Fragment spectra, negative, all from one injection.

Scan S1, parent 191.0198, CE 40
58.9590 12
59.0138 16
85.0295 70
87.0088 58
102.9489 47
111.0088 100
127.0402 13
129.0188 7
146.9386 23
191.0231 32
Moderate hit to Citric acid, C(=O)(O)CC(O)(CC(=O)O)C(=O)O; C6H8O7 as [M-H]-. The formula is firmer than the structure. RT = 9 s.
Peaks:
- m/z 129.0188 C5H5O4- (loss of CH2O3)
- m/z 111.0088 C5H3O3- (loss of CH4O4)
- m/z 87.0088 C3H3O3- (loss of C3H4O4)
- m/z 85.0295 C4H5O2- (loss of C2H2O5)

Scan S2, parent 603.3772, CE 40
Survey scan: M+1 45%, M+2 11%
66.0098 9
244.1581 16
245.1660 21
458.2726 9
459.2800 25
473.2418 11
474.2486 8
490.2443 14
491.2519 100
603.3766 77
No confident match or formula. RT = 10 s

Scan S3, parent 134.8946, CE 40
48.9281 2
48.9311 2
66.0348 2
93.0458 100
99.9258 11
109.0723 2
Not annotated. RT = 21 s

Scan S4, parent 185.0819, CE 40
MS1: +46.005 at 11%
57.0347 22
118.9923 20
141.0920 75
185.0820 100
C9H13O4-; most likely C9H14O4 as [M-H]-. No structure assigned. RT = 31 s.
Peaks:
- m/z 185.0820 precursor
- m/z 141.0920 C8H13O2- (loss of CO2)
- m/z 57.0347 C3H5O- (loss of C6H8O3)

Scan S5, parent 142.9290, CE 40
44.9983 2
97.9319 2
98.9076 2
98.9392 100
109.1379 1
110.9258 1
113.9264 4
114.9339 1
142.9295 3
No confident match or formula. RT = 32 s

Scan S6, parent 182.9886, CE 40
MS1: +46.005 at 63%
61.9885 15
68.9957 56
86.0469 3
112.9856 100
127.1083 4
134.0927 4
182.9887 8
The ion is C3HF6O2-. Class: Organooxygen compounds. RT = 36 s.
Peaks:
- m/z 182.9887 precursor
- m/z 112.9856 C2F3O2- (loss of CHF3)
- m/z 68.9957 CF3- (loss of C2HF3O2)

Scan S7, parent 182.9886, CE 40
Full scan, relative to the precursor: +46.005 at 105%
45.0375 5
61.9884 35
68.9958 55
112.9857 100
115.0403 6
The ion is C3HF6O2-. RT = 41 s.
Peaks:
- m/z 112.9857 C2F3O2- (loss of CHF3)
- m/z 68.9958 CF3- (loss of C2HF3O2)

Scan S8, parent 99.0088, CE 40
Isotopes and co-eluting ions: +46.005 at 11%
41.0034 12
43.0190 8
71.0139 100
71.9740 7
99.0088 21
C4H3O3-; most likely C4H4O3 as [M-H]-. No structure assigned. RT = 42 s.
Peaks:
- m/z 99.0088 precursor
- m/z 71.0139 C3H3O2- (loss of CO)
- m/z 43.0190 C2H3O- (loss of C2O2)
- m/z 41.0034 C2HO- (loss of C2H2O2)
Chance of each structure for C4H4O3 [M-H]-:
- 2-(hydroxymethylidene)propanedial, O=CC(C=O)=CO (0.09)
- 2-hydroxyfuran-3-one, O=C1C=COC1O (0.04)
- none of these (0.87)

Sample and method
Acquired on: Thermo Orbitrap Exploris 240
Study design: Gastrolobium bilobum plants were studied to find the biosynthetic pathway leading to fluoroacetate. Plants were grown with or without sodium fluoride or fed 13C-labelled precursors, and different tissues were extracted and analysed by untargeted HILIC LC-MS.
Sample: run type: pooled QC; tissue factor: Pooled Sample; chromatography: HILIC; Acquity BEH (50 mm length × 2.1 mm i.d. 1.7 µm particle size); material: Plant; treatment factor: No Treatment
Study: Untargeted analysis of Gastrolobium bilobum
Accession: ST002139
